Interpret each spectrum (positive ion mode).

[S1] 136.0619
(82.040) 43 "C3H4N3+ (C2H2N2 lost)" / (91.053) 34 / (92.024) 179 "C4H2N3+ (CH4N2 lost)" / (94.040) 111 "C4H4N3+ (CH2N2 lost)" / (109.051) 79 "C4H5N4+ (HCN lost)" / (110.035) 164 / (119.035) 1000 "C5H3N4+ (NH3 lost)" / (120.038) 67 / (136.062) 498 "precursor"
ID: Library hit: Adenine; C5H5N5; [M+H]+; Nc1ncnc2[nH]cnc12. Compound class: Organoheterocyclic compounds > Imidazopyrimidines. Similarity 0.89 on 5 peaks. tR 55 s.

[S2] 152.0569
(80.025) 72 "C3H2N3+ (C2H4N2O lost)" / (82.041) 72 / (82.065) 930 / (85.040) 227 "C3H5N2O+ (C2HN3 lost)" / (94.058) 52 / (95.066) 64 / (96.045) 68 / (98.061) 56 / (99.092) 192 / (107.036) 109 "C4H3N4+ (CH3NO lost)" / (107.957) 57 / (110.035) 605 "C4H4N3O+ (CH2N2 lost)" / (112.078) 74 / (118.920) 63 / (120.081) 52 / (127.087) 302 / (128.048) 64 / (134.044) 64 / (135.030) 1000 "C5H3N4O+ (NH3 lost)" / (136.028) 94 / (138.053) 56 / (152.058) 293 "precursor"
ID: The ion is C5H6N5O+. Class: Imidazopyrimidines. tR 57 s.

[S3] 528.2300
(85.027) 35 / (97.027) 89 / (115.041) 49 / (127.088) 49 / (131.056) 56 / (132.101) 30 / (133.050) 55 "C5H9O4+" / (136.077) 62 / (200.128) 307 "C10H18NO3+" / (210.112) 55 "C11H16NO3+" / (218.141) 122 / (228.123) 136 "C11H18NO4+" / (246.134) 1000 "C11H20NO5+" / (247.134) 94 / (264.146) 50 / (328.165) 33 / (378.175) 37 / (510.222) 41
ID: The ion is C21H38NO14+. tR 58 s.

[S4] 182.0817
(76.019) 70 / (84.078) 64 / (84.961) 97 / (91.054) 1000 "C7H7+ (C2H5NO3 lost)" / (92.057) 78 / (95.050) 166 "C6H7O+ (C3H5NO2 lost)" / (97.968) 161 / (103.054) 301 "C8H7+ (CH5NO3 lost)" / (104.050) 158 "C7H6N+ (C2H6O3 lost)" / (117.054) 104 "C5H9O3+ (C4H3N lost)" / (119.049) 717 "C8H7O+ (CH5NO2 lost)" / (120.081) 272 "C8H10N+ (CH2O3 lost)" / (123.046) 110 / (126.966) 80 / (128.945) 80 / (131.057) 64 / (131.973) 169 / (132.077) 67 / (136.023) 134 / (136.078) 265 / (143.075) 102 / (147.049) 79
ID: The ion is C9H12NO3+. tR 61 s.
Structure candidates for C9H11NO3 [M+H]+, most likely first: Tyrosine, NC(Cc1ccc(O)cc1)C(=O)O 0.07; o-Tyrosine, NC(Cc1ccccc1O)C(=O)O 0.05; 3-Hydroxyphenylalanine, NC(Cc1cccc(O)c1)C(=O)O 0.04; not listed 0.84

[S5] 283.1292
(84.043) 52 / (84.081) 81 "C5H10N+ (C8H9NO5 lost)" / (86.006) 77 / (103.055) 55 / (110.071) 127 / (115.039) 75 "C5H7O3+ (C8H12N2O2 lost)" / (116.076) 50 / (120.081) 1000 "C8H10N+ (C5H9NO5 lost)" / (121.066) 81 "C8H9O+ (C5H10N2O4 lost)" / (121.082) 74 / (123.043) 138 "C7H7O2+ (C6H12N2O3 lost)" / (126.055) 66 "C6H8NO2+ (C7H11NO3 lost)" / (129.101) 54 / (132.014) 53 / (136.015) 62 / (136.076) 540 "C8H10NO+ (C5H9NO4 lost)" / (147.044) 96 "C9H7O2+ (C4H12N2O3 lost)" / (152.056) 212 "C4H10NO5+ (C9H9N lost)" / (153.039) 104 / (165.054) 245 "C9H9O3+ (C4H10N2O2 lost)" / (181.101) 67 / (182.086) 117
ID: Ion C13H19N2O5+, likely [M+H]+ of C13H18N2O5; structure open. Class: Carboxylic acids and derivatives. tR 65 s.
Structure candidates for C13H18N2O5 [M+H]+, most likely first: Thr-Tyr, CC(O)C(N)C(=O)NC(Cc1ccc(O)cc1)C(=O)O 0.11; not listed 0.89

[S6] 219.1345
(84.080) 33 / (86.096) 1000 "C5H12N+ (C4H7NO4 lost)" / (87.101) 49 / (115.052) 34 / (128.108) 77 / (132.043) 34 / (132.102) 235 "C6H14NO2+ (C3H5NO2 lost)" / (133.106) 37 / (171.072) 47 / (173.129) 139 "C8H17N2O2+ (CH2O2 lost)"
ID: Ion C9H19N2O4+, likely [M+H]+ of C9H18N2O4; structure open. Class: Carboxylic acids and derivatives. tR 70 s.
Structure candidates for C9H18N2O4 [M+H]+, most likely first: Serylleucine, CC(C)CC(NC(=O)C(N)CO)C(=O)O 0.30; Ser-Ile, CCC(C)C(NC(=O)C(N)CO)C(=O)O 0.06; not listed 0.64

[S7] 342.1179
(86.096) 587 "C5H12N+" / (91.053) 476 / (116.068) 233 / (120.080) 1000 "C8H10N+" / (130.065) 611 "C9H8N+" / (131.050) 163 "C9H7O+" / (132.082) 281 / (133.061) 229 / (136.935) 163 / (143.088) 173 / (144.081) 413 "C10H10N+ (C5H10O8 lost)" / (162.089) 294 / (166.084) 322 / (167.093) 236 "C9H13NO2+•" / (185.164) 303 / (198.093) 503 / (214.087) 161 "C13H12NO2+ (C2H8O6 lost)" / (244.096) 476 "C14H14NO3+ (CH6O5 lost)" / (278.102) 960 "C14H16NO5+ (CH2O2 + H2O lost)" / (279.110) 272 "C14H17NO5+•" / (296.112) 265 "C14H18NO6+ (CH2O2 lost)" / (306.096) 750 "C15H16NO6+ (2 H2O lost)"
ID: Ion C15H20NO8+, likely [M+H]+ of C15H19NO8; structure open. Class: Carboxylic acids and derivatives. tR 71 s.
Structure candidates for C15H19NO8 [M+H]+, most likely first: O=C(O)C(Cc1ccccc1)NCC(=O)C(O)C(O)C(O)C(=O)O 0.13; O=C(O)C(Cc1ccccc1)NC(=O)C1OC(O)C(O)C(O)C1O (in silico) 0.11; not listed 0.76

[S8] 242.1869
(84.081) 418 "C5H10N+ (C7H14N2O2 lost)" / (85.040) 327 "C3H5N2O+ (C9H19NO lost)" / (86.096) 421 "C5H12N+ (C7H12N2O2 lost)" / (98.100) 60 / (112.076) 252 "C6H10NO+ (C6H14N2O lost)" / (113.034) 193 "C4H5N2O2+ (C8H19N lost)" / (113.081) 70 / (113.107) 290 "C6H13N2+ (C6H11NO2 lost)" / (114.040) 85 / (124.114) 51 / (129.101) 52 / (141.103) 599 "C7H13N2O+ (C5H11NO lost)" / (142.106) 56 / (152.143) 270 "C10H18N+ (C2H6N2O2 lost)" / (169.098) 95 "C8H13N2O2+ (C4H11N lost)" / (170.105) 157 / (180.137) 88 / (197.165) 419 "C11H21N2O+ (CH3NO lost)" / (198.124) 94 "C9H16N3O2+ (C3H8 lost)" / (225.160) 1000 "C12H21N2O2+ (NH3 lost)" / (226.161) 126 / (242.186) 214 "precursor"
ID: Ion C12H24N3O2+, likely [M+H]+ of C12H23N3O2; structure open. tR 84 s.
Structure candidates for C12H23N3O2 [M+H]+, most likely first: 3-(4-aminobutyl)-6-(2-methylpropyl)piperazine-2,5-dione, CC(C)CC1NC(=O)C(CCCCN)NC1=O 0.40; 3-(4-aminobutyl)-6-[(2S)-butan-2-yl]piperazine-2,5-dione, CCC(C)C1NC(=O)C(CCCCN)NC1=O (in silico) 0.10; not listed 0.50

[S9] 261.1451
(84.044) 1000 "C4H6NO+ (C7H15NO4 lost)" / (85.048) 52 / (86.096) 682 "C5H12N+ (C6H9NO5 lost)" / (87.100) 43 / (102.055) 242 "C4H8NO2+ (C7H13NO3 lost)" / (129.064) 31 / (132.102) 412 "C6H14NO2+ (C5H7NO3 lost)" / (197.129) 255 "C10H17N2O2+ (CH2O2 + H2O lost)" / (198.131) 32 / (243.134) 57 "C11H19N2O4+ (H2O lost)"
ID: Ion C11H21N2O5+, likely [M+H]+ of C11H20N2O5; structure open. Class: Carboxylic acids and derivatives. tR 86 s.
Structure candidates for C11H20N2O5 [M+H]+, most likely first: Glu-Leu, CC(C)CC(NC(=O)C(N)CCC(=O)O)C(=O)O 0.50; glutamylisoleucine, CCC(C)C(NC(=O)C(N)CCC(=O)O)C(=O)O 0.04; not listed 0.46

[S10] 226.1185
(84.044) 362 "C4H6NO+ (C6H10N2O2 lost)" / (84.081) 180 "C5H10N+ (C5H6N2O3 lost)" / (95.061) 45 "C5H7N2+ (C5H9NO3 lost)" / (98.057) 47 / (103.055) 55 "C8H7+ (C2H9N3O3 lost)" / (104.058) 68 / (113.967) 41 / (116.071) 103 "C5H10NO2+ (C5H6N2O lost)" / (120.080) 141 / (121.086) 165 "C5H13O3+ (C5H3N3 lost)" / (125.070) 87 / (128.951) 45 / (140.036) 44 / (141.103) 49 "C7H13N2O+ (C3H3NO2 lost)" / (152.075) 46 / (152.119) 389 "C8H14N3+ (C2H2O3 lost)" / (153.120) 44 / (178.097) 57 "C9H12N3O+ (CH4O2 lost)" / (180.113) 1000 "C9H14N3O+ (CH2O2 lost)" / (181.098) 190 "C9H13N2O2+ (CH3NO lost)" / (198.125) 250 / (226.117) 244 "precursor"
ID: Ion C10H16N3O3+, likely [M+H]+ of C10H15N3O3; structure open. Class: Carboxylic acids and derivatives. tR 90 s.

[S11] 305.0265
(86.096) 191 / (127.051) 80 "C5H7N2O2+ (C5H6O3S2 lost)" / (129.994) 56 / (132.100) 127 / (143.118) 129 / (143.959) 66 / (145.060) 58 / (155.978) 174 "C2H6NO3S2+ (C8H7NO2 lost)" / (161.967) 96 "C4H4NO2S2+ (C6H9NO3 lost)" / (165.994) 292 / (169.969) 52 / (173.988) 166 / (184.007) 967 "C7H6NO3S+ (C3H7NO2S lost)" / (185.010) 177 / (195.007) 57 "C4H7N2O5S+ (C6H6S lost)" / (197.965) 75 / (215.979) 1000 "C7H6NO3S2+ (C3H7NO2 lost)" / (216.980) 142 / (217.973) 126 / (218.137) 53 / (241.013) 90 / (245.126) 208
ID: Ion C10H13N2O5S2+, likely [M+H]+ of C10H12N2O5S2; structure open. Class: Carboxylic acids and derivatives. tR 117 s.
Structure candidates for C10H12N2O5S2 [M+H]+, most likely first: NC(CSCCC(=O)c1nc(C(=O)O)cs1)C(=O)O (in silico) 0.22; not listed 0.78

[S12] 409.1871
(129.105) 34 / (132.082) 67 / (144.081) 44 "C10H10N+" / (145.059) 60 / (146.059) 103 "C9H8NO+" / (159.097) 56 / (164.111) 30 / (188.071) 1000 "C11H10NO2+" / (189.074) 71 / (205.099) 124 / (244.120) 70
ID: The ion is C22H25N4O4+. Class: Indoles and derivatives. tR 125 s.
Structure candidates for C11H12N2O2 [2M+H]+, most likely first: Tryptophan, NC(Cc1c[nH]c2ccccc12)C(=O)O 0.30; not listed 0.70

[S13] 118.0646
(76.023) 58 / (77.038) 47 "C6H5+ (C2H3N lost)" / (78.984) 49 / (89.038) 141 "C7H5+ (CH3N lost)" / (90.046) 122 "C7H6+•" / (91.054) 1000 "C7H7+ (HCN lost)" / (91.105) 55 / (92.059) 153 / (95.060) 38 / (116.051) 41 / (118.065) 597 "precursor"
ID: The ion is C8H8N+. tR 126 s.

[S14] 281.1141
(84.083) 38 / (86.057) 41 / (88.039) 159 "C3H6NO2+ (C10H11NO3 lost)" / (91.054) 67 "C7H7+ (C6H10N2O5 lost)" / (103.055) 45 "C8H7+ (C5H10N2O5 lost)" / (107.049) 104 "C7H7O+ (C6H10N2O4 lost)" / (119.074) 35 / (120.081) 1000 "C8H10N+ (C5H7NO5 lost)" / (121.084) 86 / (130.065) 88 "C9H8N+ (C4H9NO5 lost)" / (130.087) 35 / (131.047) 45 / (144.083) 35 / (149.061) 35 / (166.088) 144 / (172.077) 83 / (175.089) 115 / (182.061) 41 "C12H8NO+ (CH9NO4 lost)" / (200.069) 93 / (201.080) 58 / (221.089) 39 / (244.167) 30
ID: [M+H]+ of C13H16N2O5: Asp-Phe, NC(CC(=O)O)C(=O)NC(Cc1ccccc1)C(=O)O, or an isomer much like it. Class: Carboxylic acids and derivatives. tR 131 s.
Structure candidates for C13H16N2O5 [M+H]+, most likely first: Asp-Phe, NC(CC(=O)O)C(=O)NC(Cc1ccccc1)C(=O)O 0.96; not listed 0.04

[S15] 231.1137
(82.066) 38 / (86.095) 65 / (116.073) 44 / (117.069) 39 / (118.065) 44 "C8H8N+ (C5H7NO2 lost)" / (130.065) 231 "C9H8N+ (C4H7NO2 lost)" / (143.073) 227 "C10H9N+•" / (144.081) 77 "C10H10N+ (C3H5NO2 lost)" / (146.062) 99 / (154.065) 108 "C11H8N+ (C2H7NO2 lost)" / (155.071) 50 / (156.081) 96 "C11H10N+ (C2H5NO2 lost)" / (157.086) 89 / (158.097) 1000 "C11H12N+ (C2H3NO2 lost)" / (159.099) 65 / (168.080) 423 "C12H10N+ (CH5NO2 lost)" / (169.088) 56 / (181.097) 65 / (188.070) 43 "C11H10NO2+ (C2H5N lost)" / (212.039) 73 / (214.087) 79 "C13H12NO2+ (NH3 lost)" / (215.089) 35
ID: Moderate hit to Tetrahydroharman-3-carboxylic acid, CC1NC(C(=O)O)Cc2c1[nH]c1ccccc21; C13H14N2O2 as [M+H]+. The formula is firmer than the structure. (Harmala alkaloids). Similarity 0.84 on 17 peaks. tR 146 s.

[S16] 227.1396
(84.044) 48 / (86.060) 1000 "C4H8NO+ (C7H11NO2 lost)" / (86.096) 495 "C5H12N+ (C6H7NO3 lost)" / (108.045) 79 / (114.055) 521 "C5H8NO2+ (C6H11NO lost)" / (114.091) 383 "C6H12NO+ (C5H7NO2 lost)" / (124.112) 75 "C8H14N+ (C3H5NO3 lost)" / (125.069) 73 / (136.114) 223 / (153.139) 336 "C9H17N2+ (C2H2O3 lost)" / (154.123) 52 "C9H16NO+ (C2H3NO2 lost)" / (158.030) 64 / (163.124) 57 / (170.070) 149 "C7H10N2O3+•" / (181.098) 71 / (181.135) 128 / (182.134) 55 / (183.094) 212 / (199.144) 209 "C10H19N2O2+ (CO lost)" / (209.127) 48 / (212.039) 269 / (227.140) 835 "precursor"
ID: Tentative: cyclo(L-Leu-L-4-Hyp) (C11H18N2O3, [M+H]+), CC(C)CC1NC(=O)C2CC(O)CN2C1=O, or a close isomer. (Organic acids and derivatives > Carboxylic acids and derivatives). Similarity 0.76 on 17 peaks. tR 148 s.

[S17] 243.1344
(84.044) 1000 "C4H6NO+ (C7H13NO3 lost)" / (85.047) 47 / (86.096) 733 "C5H12N+ (C6H7NO4 lost)" / (87.098) 80 / (129.068) 32 / (130.066) 45 "C9H8N+ (C2H11NO4 lost)" / (132.102) 260 "C6H14NO2+ (C5H5NO2 lost)" / (152.105) 31 / (168.082) 46 / (172.112) 70 / (182.097) 57 / (197.128) 145 "C10H17N2O2+ (CH2O2 lost)" / (223.087) 34 / (228.102) 32
ID: The ion is C11H19N2O4+. Class: Carboxylic acids and derivatives. tR 153 s.

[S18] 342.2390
(86.096) 998 "C5H12N+" / (87.100) 56 / (98.059) 35 / (137.059) 69 "C8H9O2+" / (183.150) 278 / (184.159) 37 / (185.163) 92 / (199.181) 86 "C11H23N2O+ (C6H9NO3 lost)" / (200.186) 31 / (211.143) 69 "C11H19N2O2+ (C6H13NO2 lost)" / (229.155) 1000 "C11H21N2O3+ (C6H11NO lost)" / (230.157) 102 / (231.173) 78 / (245.186) 54 "C12H25N2O3+ (C5H7NO lost)" / (291.104) 34
ID: [M+H]+ of C17H31N3O4: diprotin A, CCC(C)C(N)C(=O)N1CCCC1C(=O)NC(C(=O)O)C(C)CC, or an isomer much like it. Class: Carboxylic acids and derivatives. tR 154 s.
Structure candidates for C17H31N3O4 [M+H]+, most likely first: diprotin A, CCC(C)C(N)C(=O)N1CCCC1C(=O)NC(C(=O)O)C(C)CC 0.19; Leu-Pro-Ile, CCC(C)C(NC(=O)C1CCCN1C(=O)C(N)CC(C)C)C(=O)O 0.07; Ile-Pro-Leu, CCC(C)C(N)C(=O)N1CCCC1C(=O)NC(CC(C)C)C(=O)O 0.06; Leu-Pro-Leu, CC(C)CC(N)C(=O)N1CCCC1C(=O)NC(CC(C)C)C(=O)O 0.05; not listed 0.63

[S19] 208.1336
(86.097) 32 / (98.060) 91 "C5H8NO+ (C7H10O lost)" / (103.054) 113 "C8H7+ (C4H11NO2 lost)" / (114.092) 49 "C6H12NO+ (C6H6O lost)" / (120.081) 1000 "C8H10N+ (C4H8O2 lost)" / (121.084) 74 / (131.050) 55 "C9H7O+ (C3H11NO lost)" / (138.127) 59 "C9H16N+ (C3H2O2 lost)" / (154.077) 35
ID: The ion is C12H18NO2+. tR 162 s.

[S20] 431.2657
(86.097) 1000 "C5H12N+" / (87.104) 123 / (141.100) 85 / (144.095) 84 / (146.058) 126 / (156.076) 95 / (188.071) 854 "C11H10NO2+" / (189.073) 97 / (193.181) 74 / (199.182) 256 "C11H23N2O+" / (205.098) 266 "C11H13N2O2+" / (229.062) 129 / (253.101) 75 / (266.043) 137 / (338.174) 90 "C21H24NO3+ (C2H11N3O lost)" / (344.108) 124 / (344.142) 74 / (349.092) 79 / (370.049) 75 / (380.667) 107 / (421.096) 74 / (431.260) 75 "precursor"
ID: The ion is C23H35N4O4+. tR 175 s.

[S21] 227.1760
(84.960) 142 / (86.096) 1000 "C5H12N+ (C7H11NO2 lost)" / (87.093) 62 / (98.095) 94 / (101.033) 64 / (110.080) 74 / (112.040) 66 / (113.037) 61 / (114.064) 49 / (114.087) 96 / (116.012) 49 / (116.948) 50 / (118.943) 56 / (125.097) 52 "C8H13O+ (C4H10N2O lost)" / (144.046) 48 / (154.161) 291 / (155.156) 55 / (163.933) 52 / (166.035) 50 / (182.155) 166 / (192.938) 54 / (199.185) 105
ID: The ion is C12H23N2O2+. Class: Carboxylic acids and derivatives. tR 191 s.
Structure candidates, most likely first: Leucylleucine, CC(C)CC(N)C(=O)NC(CC(C)C)C(=O)O as [M+H-H2O]+ 0.27; Cyclo-(Leu-Ile), CCC(C)C1N=C(O)C(CC(C)C)N=C1O as [M+H]+ 0.10; Cyclo(L-leucyl-leucyl), CC(C)CC1NC(=O)C(CC(C)C)NC1=O as [M+H]+ 0.07; not listed 0.56

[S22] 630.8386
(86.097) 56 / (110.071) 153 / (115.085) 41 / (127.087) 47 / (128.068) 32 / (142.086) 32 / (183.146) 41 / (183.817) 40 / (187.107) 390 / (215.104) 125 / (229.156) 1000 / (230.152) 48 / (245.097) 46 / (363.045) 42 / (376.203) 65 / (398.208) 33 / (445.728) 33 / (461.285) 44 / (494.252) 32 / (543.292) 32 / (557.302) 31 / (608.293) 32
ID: No annotation. tR 201 s.

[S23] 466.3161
(76.039) 217 / (143.086) 114 "C11H11+" / (145.100) 149 / (157.103) 139 / (158.082) 327 / (159.117) 200 "C12H15+" / (185.132) 149 "C14H17+" / (199.149) 219 "C15H19+" / (209.131) 323 / (211.149) 136 "C16H19+" / (213.164) 312 "C16H21+" / (214.167) 133 / (225.163) 219 "C17H21+" / (227.144) 481 "C16H19O+" / (227.181) 160 / (295.242) 125 / (319.241) 440 "C24H31+ (C2H13NO6 lost)" / (320.247) 162 / (337.253) 1000 "C24H33O+ (C2H11NO5 lost)" / (338.255) 293 / (412.285) 981 "C26H38NO3+ (3 H2O lost)" / (413.289) 357
ID: [M+H]+, C26H43NO6, CC(CCC(=O)NCC(=O)O)C1CCC2C3C(O)CC4CC(O)CCC4(C)C3CC(O)C12C, glycocholic acid [level 2]. Class: Lipids and lipid-like molecules / Steroids and steroid derivatives. tR 255 s.

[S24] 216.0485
(128.062) 66 "C10H8+•" / (129.071) 22 / (145.064) 33 "C10H9O+ (C2HNS lost)" / (146.020) 33 / (154.065) 20 / (161.042) 56 "C10H9S+ (C2HNO lost)" / (171.027) 72 "C11H7S+ (CH3NO lost)" / (173.030) 41 / (183.068) 30 / (188.053) 32 "C11H10NS+ (CO lost)" / (189.038) 65 / (198.039) 98 / (201.025) 609 "C11H7NOS+•" / (202.026) 77 / (203.021) 34 / (214.032) 20 / (216.048) 1000 "precursor"
ID: Ion C12H10NOS+, likely [M+H]+ of C12H9NOS; structure open. tR 261 s.

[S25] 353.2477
(143.086) 812 "C11H11+" / (145.101) 555 "C11H13+" / (157.102) 486 "C12H13+ (C12H20O2 lost)" / (169.102) 329 "C13H13+ (C11H20O2 lost)" / (171.116) 328 "C13H15+ (C11H18O2 lost)" / (183.116) 454 "C14H15+ (C10H18O2 lost)" / (185.133) 483 "C14H17+ (C10H16O2 lost)" / (196.125) 234 "C15H16+•" / (199.148) 266 "C15H19+ (C9H14O2 lost)" / (209.132) 672 "C16H17+ (C8H16O2 lost)" / (225.164) 696 "C17H21+ (C7H12O2 lost)" / (227.144) 396 "C16H19O+ (C8H14O lost)" / (235.148) 1000 "C18H19+ (C6H14O2 lost)" / (245.154) 673 "C16H21O2+ (C8H12 lost)" / (249.163) 240 "C19H21+ (C5H12O2 lost)" / (253.160) 470 "C18H21O+ (C6H12O lost)" / (271.170) 549 "C18H23O2+ (C6H10 lost)" / (285.184) 351 "C19H25O2+ (C5H8 lost)" / (297.185) 566 "C20H25O2+ (C4H8 lost)" / (317.226) 503 "C24H29+ (2 H2O lost)" / (335.238) 409 "C24H31O+ (H2O lost)" / (353.247) 473 "precursor"
ID: The ion is C24H33O2+. Class: Steroids and steroid derivatives. tR 266 s.

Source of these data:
Source given for the study: multiple bacteria species
Acquired on: maXis
Preparation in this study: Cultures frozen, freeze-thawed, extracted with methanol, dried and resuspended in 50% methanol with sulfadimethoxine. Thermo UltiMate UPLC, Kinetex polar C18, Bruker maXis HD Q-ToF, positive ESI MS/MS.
This injection: time: 72 h anaerobic incubation; medium: fecal culture medium with bile salts; material: bacterial culture; strain: Bacteroides sp. 2_1_22; method: polar C18 reverse phase, positive ESI, maXis Q-ToF; extract: methanol
Data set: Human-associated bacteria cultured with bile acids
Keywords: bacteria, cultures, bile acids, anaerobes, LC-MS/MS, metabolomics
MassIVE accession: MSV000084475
